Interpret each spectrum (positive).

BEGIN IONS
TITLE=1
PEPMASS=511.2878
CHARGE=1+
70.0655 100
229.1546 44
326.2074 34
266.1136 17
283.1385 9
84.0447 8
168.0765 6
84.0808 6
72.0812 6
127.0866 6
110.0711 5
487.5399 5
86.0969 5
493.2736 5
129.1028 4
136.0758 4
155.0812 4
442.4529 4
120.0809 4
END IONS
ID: Ion C23H39N6O7+, likely [M+H]+ of C23H38N6O7; structure open. Likely class: Polypeptides. Confidence 0.96. Retention 2.4 min.
Peaks:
m/z 70.0655 C4H8N+
m/z 72.0812 C4H10N+
m/z 84.0447 C4H6NO+
m/z 84.0808 C5H10N+
m/z 86.0969 C5H12N+
m/z 110.0711 C5H8N3+
m/z 127.0866 C6H11N2O+
m/z 129.1028 C6H13N2O+
m/z 136.0758 C8H10NO+
m/z 168.0765 C7H10N3O2+
m/z 229.1546 C11H21N2O3+
m/z 266.1136 C12H16N3O4+
m/z 326.2074 C16H28N3O4+ (C7H11N3O3 lost)

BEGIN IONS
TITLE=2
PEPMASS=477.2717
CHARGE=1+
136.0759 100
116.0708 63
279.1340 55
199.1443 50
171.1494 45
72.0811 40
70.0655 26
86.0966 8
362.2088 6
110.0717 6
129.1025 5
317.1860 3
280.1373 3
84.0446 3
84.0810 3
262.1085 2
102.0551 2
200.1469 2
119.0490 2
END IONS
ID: Ion C24H37N4O6+, likely [M+H]+ of C24H36N4O6; structure open. Likely class: Polypeptides. Confidence 0.99. Retention 2.5 min.
Chance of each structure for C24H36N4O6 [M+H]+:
CC(C)C(N)C(=O)NC(C(=O)NC(Cc1ccc(O)cc1)C(=O)N1CCCC1C(=O)O)C(C)C (in silico), p=0.19
not listed, p=0.81
Peaks:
m/z 70.0655 C4H8N+
m/z 72.0811 C4H10N+
m/z 86.0966 C5H12N+
m/z 110.0717 C5H8N3+
m/z 116.0708 C5H10NO2+
m/z 129.1025 C6H13N2O+
m/z 136.0759 C8H10NO+
m/z 171.1494 C9H19N2O+
m/z 199.1443 C10H19N2O2+
m/z 279.1340 C14H19N2O4+ (C10H18N2O2 lost)
m/z 362.2088 C19H28N3O4+ (C5H9NO2 lost)

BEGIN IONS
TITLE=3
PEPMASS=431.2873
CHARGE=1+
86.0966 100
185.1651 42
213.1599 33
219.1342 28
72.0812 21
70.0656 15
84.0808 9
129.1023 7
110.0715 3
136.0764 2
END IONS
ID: Ion C20H39N4O6+, likely [M+H]+ of C20H38N4O6; structure open. Likely class: Polypeptides. Confidence 0.99. Retention 2.5 min.
Peaks:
m/z 70.0656 C4H8N+
m/z 72.0812 C4H10N+
m/z 84.0808 C5H10N+
m/z 86.0966 C5H12N+
m/z 129.1023 C6H13N2O+
m/z 185.1651 C10H21N2O+
m/z 213.1599 C11H21N2O2+
m/z 219.1342 C9H19N2O4+

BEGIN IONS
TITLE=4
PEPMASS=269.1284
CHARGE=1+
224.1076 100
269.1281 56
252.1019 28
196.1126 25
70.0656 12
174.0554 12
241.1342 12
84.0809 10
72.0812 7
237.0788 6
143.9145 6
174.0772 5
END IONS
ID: Formula C16H16N2O2 ([M+H]+), rings plus double bonds: 10. No structure assigned. Retention 2.6 min.
Peaks:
m/z 70.0656 C4H8N+ (C12H9NO2 lost)
m/z 72.0812 C4H10N+ (C12H7NO2 lost)
m/z 84.0809 C5H10N+ (C11H7NO2 lost)
m/z 174.0554 C10H8NO2+ (C6H9N lost)
m/z 196.1126 C14H14N+ (C2H3NO2 lost)
m/z 224.1076 C15H14NO+ (CH3NO lost)
m/z 241.1342 C15H17N2O+ (CO lost)
m/z 252.1019 C16H14NO2+ (NH3 lost)
m/z 269.1281 C16H17N2O2+ (precursor)

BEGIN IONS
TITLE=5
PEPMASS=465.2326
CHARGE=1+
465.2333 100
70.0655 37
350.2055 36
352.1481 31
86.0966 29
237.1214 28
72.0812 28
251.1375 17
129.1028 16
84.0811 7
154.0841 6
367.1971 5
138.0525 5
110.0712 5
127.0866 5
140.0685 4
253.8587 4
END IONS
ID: Ion C20H34N4NaO7+, likely [M+Na]+ of C20H34N4O7; structure open. Confidence 0.98. Retention 2.6 min.
Chance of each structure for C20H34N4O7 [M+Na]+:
CCC(C)C(NC(=O)C1CCCN1C(=O)C(NC(=O)C(N)CC(=O)O)C(C)C)C(=O)O (in silico), p=0.07
CC(C)CC(NC(=O)C1CCCN1C(=O)C(NC(=O)C(N)CC(=O)O)C(C)C)C(=O)O (in silico), p=0.05
not listed, p=0.88
Peaks:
m/z 70.0655 C4H8N+
m/z 72.0812 C4H10N+
m/z 84.0811 C5H10N+
m/z 86.0966 C5H12N+
m/z 110.0712 C5H8N3+
m/z 127.0866 C6H11N2O+
m/z 129.1028 C6H13N2O+
m/z 138.0525 C5H9NNaO2+
m/z 140.0685 C5H11NNaO2+
m/z 154.0841 C6H13NNaO2+
m/z 237.1214 C10H18N2NaO3+
m/z 251.1375 C11H20N2NaO3+
m/z 350.2055 C16H29N3NaO4+ (C4H5NO3 lost)
m/z 352.1481 C14H23N3NaO6+ (C6H11NO lost)
m/z 465.2333 C20H34N4NaO7+ (precursor)

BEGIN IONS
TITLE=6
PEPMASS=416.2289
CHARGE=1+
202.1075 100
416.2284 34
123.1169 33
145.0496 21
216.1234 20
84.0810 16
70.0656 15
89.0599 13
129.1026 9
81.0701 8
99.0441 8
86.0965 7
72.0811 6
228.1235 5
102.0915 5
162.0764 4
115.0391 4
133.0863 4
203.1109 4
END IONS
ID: Ion C20H34NO8+, likely [M+H]+ of C20H33NO8; structure open. Confidence 0.92. Retention 2.7 min.
Chance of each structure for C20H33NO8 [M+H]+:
COC(=O)CCC(=O)OC1CC(C)(C)N(CCOC(=O)CCC(=O)O)C(C)(C)C1 (in silico), p=0.21
not listed, p=0.79
Peaks:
m/z 70.0656 C4H8N+
m/z 72.0811 C4H10N+
m/z 81.0701 C6H9+
m/z 84.0810 C5H10N+
m/z 86.0965 C5H12N+
m/z 89.0599 C4H9O2+
m/z 99.0441 C5H7O2+
m/z 102.0915 C5H12NO+
m/z 115.0391 C5H7O3+
m/z 123.1169 C9H15+
m/z 133.0863 C6H13O3+
m/z 145.0496 C6H9O4+
m/z 162.0764 C6H12NO4+
m/z 202.1075 C9H16NO4+
m/z 216.1234 C10H18NO4+
m/z 228.1235 C11H18NO4+ (C9H16O4 lost)
m/z 416.2284 C20H34NO8+ (precursor)

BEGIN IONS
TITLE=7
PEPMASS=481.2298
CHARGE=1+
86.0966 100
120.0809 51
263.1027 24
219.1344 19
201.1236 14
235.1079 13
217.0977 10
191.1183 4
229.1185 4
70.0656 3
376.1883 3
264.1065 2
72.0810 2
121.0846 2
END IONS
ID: Ion formula C22H33N4O8+; adduct and structure open. Likely class: Polypeptides. Confidence 1.00. Retention 2.7 min.
Peaks:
m/z 86.0966 C5H12N+
m/z 120.0809 C8H10N+
m/z 201.1236 C9H17N2O3+
m/z 217.0977 C12H13N2O2+
m/z 219.1344 C9H19N2O4+
m/z 235.1079 C12H15N2O3+
m/z 263.1027 C13H15N2O4+

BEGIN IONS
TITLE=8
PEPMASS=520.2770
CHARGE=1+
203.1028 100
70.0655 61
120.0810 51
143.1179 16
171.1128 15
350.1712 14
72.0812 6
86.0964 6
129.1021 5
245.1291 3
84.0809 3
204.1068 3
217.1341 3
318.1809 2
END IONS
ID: Ion C25H38N5O7+, likely [M+H]+ of C25H37N5O7; structure open. Likely class: Polypeptides. Confidence 1.00. Retention 2.7 min.
Chance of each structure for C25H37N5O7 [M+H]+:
CC(N)C(=O)NC(C(=O)NC(Cc1ccccc1)C(=O)N1CCCC1C(=O)NC(CO)C(=O)O)C(C)C (in silico), p=0.14
not listed, p=0.86
Peaks:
m/z 70.0655 C4H8N+
m/z 72.0812 C4H10N+
m/z 86.0964 C5H12N+
m/z 120.0810 C8H10N+
m/z 129.1021 C6H13N2O+
m/z 143.1179 C7H15N2O+
m/z 171.1128 C8H15N2O2+
m/z 203.1028 C8H15N2O4+
m/z 350.1712 C17H24N3O5+ (C8H14N2O2 lost)

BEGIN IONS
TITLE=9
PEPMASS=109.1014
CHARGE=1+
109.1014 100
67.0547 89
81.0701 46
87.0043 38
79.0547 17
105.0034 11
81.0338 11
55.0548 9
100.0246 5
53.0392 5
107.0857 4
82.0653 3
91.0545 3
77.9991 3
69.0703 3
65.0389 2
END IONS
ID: Ion formula C8H13+; adduct and structure open. Confidence 1.00. Retention 2.7 min.
Peaks:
m/z 53.0392 C4H5+ (C4H8 lost)
m/z 55.0548 C4H7+ (C4H6 lost)
m/z 67.0547 C5H7+ (C3H6 lost)
m/z 79.0547 C6H7+ (C2H6 lost)
m/z 81.0701 C6H9+ (C2H4 lost)
m/z 109.1014 C8H13+ (precursor)

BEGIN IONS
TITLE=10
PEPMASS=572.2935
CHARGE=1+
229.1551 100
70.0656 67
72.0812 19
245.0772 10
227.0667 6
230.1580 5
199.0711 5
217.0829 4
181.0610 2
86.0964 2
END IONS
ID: Ion formula C25H42N5O10+; adduct and structure open. Likely class: Carboxylic acids and derivatives. Confidence 0.99. Retention 2.7 min.
Peaks:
m/z 70.0656 C4H8N+
m/z 72.0812 C4H10N+
m/z 199.0711 C8H11N2O4+
m/z 227.0667 C9H11N2O5+
m/z 229.1551 C11H21N2O3+
m/z 245.0772 C9H13N2O6+

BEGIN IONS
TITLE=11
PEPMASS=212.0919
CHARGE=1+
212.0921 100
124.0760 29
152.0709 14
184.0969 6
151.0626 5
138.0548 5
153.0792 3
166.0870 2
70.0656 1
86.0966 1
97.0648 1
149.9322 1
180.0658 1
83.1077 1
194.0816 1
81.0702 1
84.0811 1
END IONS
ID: Ion C10H14NO4+, likely [M+H]+ of C10H13NO4; structure open. Confidence 0.95. Retention 2.7 min.
Peaks:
m/z 124.0760 C7H10NO+ (C3H4O3 lost)
m/z 138.0548 C7H8NO2+ (C3H6O2 lost)
m/z 151.0626 C8H9NO2+•
m/z 152.0709 C8H10NO2+ (C2H4O2 lost)
m/z 166.0870 C9H12NO2+ (CH2O2 lost)
m/z 184.0969 C9H14NO3+ (CO lost)
m/z 212.0921 C10H14NO4+ (precursor)

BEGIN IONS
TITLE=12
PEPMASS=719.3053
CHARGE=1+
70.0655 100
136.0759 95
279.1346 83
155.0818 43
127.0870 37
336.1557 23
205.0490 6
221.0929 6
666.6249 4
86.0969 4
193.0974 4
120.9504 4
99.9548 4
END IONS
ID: Ion C36H43N6O10+, likely [M+H]+ of C36H42N6O10; structure open. Likely class: Polypeptides. Confidence 0.98. Retention 2.8 min.
Chance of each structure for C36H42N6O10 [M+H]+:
NC(Cc1ccc(O)cc1)C(=O)NCC(=O)NC(Cc1ccc(O)cc1)C(=O)NCC(=O)N1CCCC1C(=O)NC(Cc1ccc(O)cc1)C(=O)O (in silico), p=0.21
not listed, p=0.79
Peaks:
m/z 70.0655 C4H8N+
m/z 86.0969 C5H12N+
m/z 127.0870 C6H11N2O+
m/z 136.0759 C8H10NO+
m/z 155.0818 C7H11N2O2+
m/z 193.0974 C10H13N2O2+
m/z 205.0490 C11H9O4+
m/z 221.0929 C11H13N2O3+
m/z 336.1557 C16H22N3O5+

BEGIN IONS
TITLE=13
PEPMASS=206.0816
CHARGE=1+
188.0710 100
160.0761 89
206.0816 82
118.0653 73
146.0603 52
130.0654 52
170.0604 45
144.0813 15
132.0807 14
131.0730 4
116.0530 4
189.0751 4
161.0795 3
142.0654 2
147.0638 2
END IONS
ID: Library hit: Indolelactic acid; C11H11NO3; [M+H]+; C(=O)(O)C(O)Cc1c[nH]c2ccccc12. Stereochemistry is not determined. Class: Indoles and derivatives. Retention 2.8 min.
Peaks:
m/z 118.0653 C8H8N+ (C3H4O3 lost)
m/z 130.0654 C9H8N+ indolylmethyl (quinolinium)
m/z 132.0807 C9H10N+ (C2H2O3 lost)
m/z 142.0654 C10H8N+ (CH2O2 + H2O lost)
m/z 144.0813 C10H10N+ (CH2O3 lost)
m/z 146.0603 C9H8NO+ (C2H4O2 lost)
m/z 160.0761 C10H10NO+ (CH2O2 lost)
m/z 170.0604 C11H8NO+ (2 H2O lost)
m/z 188.0710 C11H10NO2+ (H2O lost)
m/z 206.0816 C11H12NO3+ (precursor)

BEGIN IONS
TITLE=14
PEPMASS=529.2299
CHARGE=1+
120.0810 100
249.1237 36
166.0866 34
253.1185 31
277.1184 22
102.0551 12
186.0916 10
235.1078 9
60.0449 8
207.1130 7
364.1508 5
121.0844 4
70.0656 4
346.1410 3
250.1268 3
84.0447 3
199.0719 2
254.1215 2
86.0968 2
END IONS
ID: Ion C26H33N4O8+, likely [M+H]+ of C26H32N4O8; structure open. Likely class: Polypeptides. Confidence 0.99. Retention 2.9 min.
Chance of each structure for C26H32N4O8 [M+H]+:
NC(Cc1ccccc1)C(=O)NC(CCC(=O)O)C(=O)NC(CO)C(=O)NC(Cc1ccccc1)C(=O)O (in silico), p=0.22
not listed, p=0.78
Peaks:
m/z 60.0449 C2H6NO+
m/z 102.0551 C4H8NO2+
m/z 120.0810 C8H10N+
m/z 166.0866 C9H12NO2+
m/z 186.0916 C12H12NO+
m/z 207.1130 C11H15N2O2+
m/z 235.1078 C12H15N2O3+
m/z 249.1237 C13H17N2O3+
m/z 253.1185 C12H17N2O4+
m/z 277.1184 C14H17N2O4+
m/z 364.1508 C17H22N3O6+ (C9H11NO2 lost)

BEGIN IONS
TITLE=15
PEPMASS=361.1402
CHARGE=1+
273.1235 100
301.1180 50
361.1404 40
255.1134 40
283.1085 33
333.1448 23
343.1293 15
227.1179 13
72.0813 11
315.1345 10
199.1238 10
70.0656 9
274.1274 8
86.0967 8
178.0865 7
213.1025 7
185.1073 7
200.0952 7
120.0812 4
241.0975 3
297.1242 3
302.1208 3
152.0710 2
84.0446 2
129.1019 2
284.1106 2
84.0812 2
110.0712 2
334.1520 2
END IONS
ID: Ion C18H21N2O6+, likely [M+H]+ of C18H20N2O6; structure open. Confidence 0.96. Retention 2.9 min.
Chance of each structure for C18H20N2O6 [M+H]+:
CC1=C(CCC(=O)O)C(=Cc2[nH]c(C=O)c(C)c2CCC(=O)O)NC1=O (in silico), p=0.09
Cc1c(-c2[nH]c(C=O)c(CCC(=O)O)c2C)[nH]c(C=O)c1CCC(=O)O (in silico), p=0.03
Cc1c(C=O)[nH]c(-c2[nH]c(C=O)c(C)c2CCC(=O)O)c1CCC(=O)O (in silico), p=0.03
not listed, p=0.85
Peaks:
m/z 70.0656 C4H8N+
m/z 72.0813 C4H10N+
m/z 86.0967 C5H12N+
m/z 178.0865 C10H12NO2+ (C8H9NO4 lost)
m/z 185.1073 C12H13N2+ (C6H8O6 lost)
m/z 199.1238 C13H15N2+ (C5H6O6 lost)
m/z 213.1025 C13H13N2O+ (C5H8O5 lost)
m/z 227.1179 C14H15N2O+ (C4H6O5 lost)
m/z 255.1134 C15H15N2O2+ (C3H6O4 lost)
m/z 273.1235 C15H17N2O3+ (C3H4O3 lost)
m/z 283.1085 C16H15N2O3+ (C2H6O3 lost)
m/z 301.1180 C16H17N2O4+ (C2H4O2 lost)
m/z 315.1345 C17H19N2O4+ (CH2O2 lost)
m/z 333.1448 C17H21N2O5+ (CO lost)
m/z 343.1293 C18H19N2O5+ (H2O lost)
m/z 361.1404 C18H21N2O6+ (precursor)

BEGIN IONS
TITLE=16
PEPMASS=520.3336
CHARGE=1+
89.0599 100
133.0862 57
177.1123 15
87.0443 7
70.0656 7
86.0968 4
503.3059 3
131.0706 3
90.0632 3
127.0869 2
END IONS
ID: Ion formula C22H50NO12+; adduct and structure open. Likely class: Organooxygen compounds. Confidence 0.98. Retention 2.9 min.
Peaks:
m/z 87.0443 C4H7O2+
m/z 89.0599 C4H9O2+
m/z 133.0862 C6H13O3+
m/z 177.1123 C8H17O4+

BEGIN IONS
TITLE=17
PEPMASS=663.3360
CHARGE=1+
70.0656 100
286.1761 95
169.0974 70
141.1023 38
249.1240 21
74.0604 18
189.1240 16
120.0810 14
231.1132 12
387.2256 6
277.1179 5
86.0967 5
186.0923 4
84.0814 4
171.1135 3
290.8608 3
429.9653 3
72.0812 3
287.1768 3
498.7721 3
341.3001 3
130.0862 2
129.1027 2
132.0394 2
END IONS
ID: Ion C31H47N6O10+, likely [M+H]+ of C31H46N6O10; structure open. Likely class: Polypeptides. Confidence 0.97. Retention 2.9 min.
Chance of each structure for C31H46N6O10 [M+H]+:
CC(NC(=O)C1CCCN1C(=O)C(NC(=O)C(Cc1ccccc1)NC(=O)C(N)CCC(=O)O)C(C)O)C(=O)NC(C(=O)O)C(C)C (in silico), p=0.18
not listed, p=0.82
Peaks:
m/z 70.0656 C4H8N+
m/z 74.0604 C3H8NO+
m/z 84.0814 C5H10N+
m/z 86.0967 C5H12N+
m/z 120.0810 C8H10N+
m/z 141.1023 C7H13N2O+
m/z 169.0974 C8H13N2O2+
m/z 186.0923 C12H12NO+
m/z 189.1240 C8H17N2O3+
m/z 231.1132 C13H15N2O2+
m/z 249.1240 C13H17N2O3+
m/z 277.1179 C14H17N2O4+
m/z 286.1761 C13H24N3O4+

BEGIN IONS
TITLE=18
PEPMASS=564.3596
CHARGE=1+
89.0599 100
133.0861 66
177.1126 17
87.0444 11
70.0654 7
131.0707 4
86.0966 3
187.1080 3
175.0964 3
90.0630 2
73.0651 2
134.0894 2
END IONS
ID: Ion formula C24H54NO13+; adduct and structure open. Likely class: Organooxygen compounds. Confidence 1.00. Retention 3.0 min.
Peaks:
m/z 87.0444 C4H7O2+
m/z 89.0599 C4H9O2+
m/z 131.0707 C6H11O3+
m/z 133.0861 C6H13O3+
m/z 177.1126 C8H17O4+

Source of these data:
Source: Homo sapiens
MS platform: Q Exactive
Time: 19:00 h
Extract: 80% methanol
Material: saliva
Study: SEED - Saliva Dataset
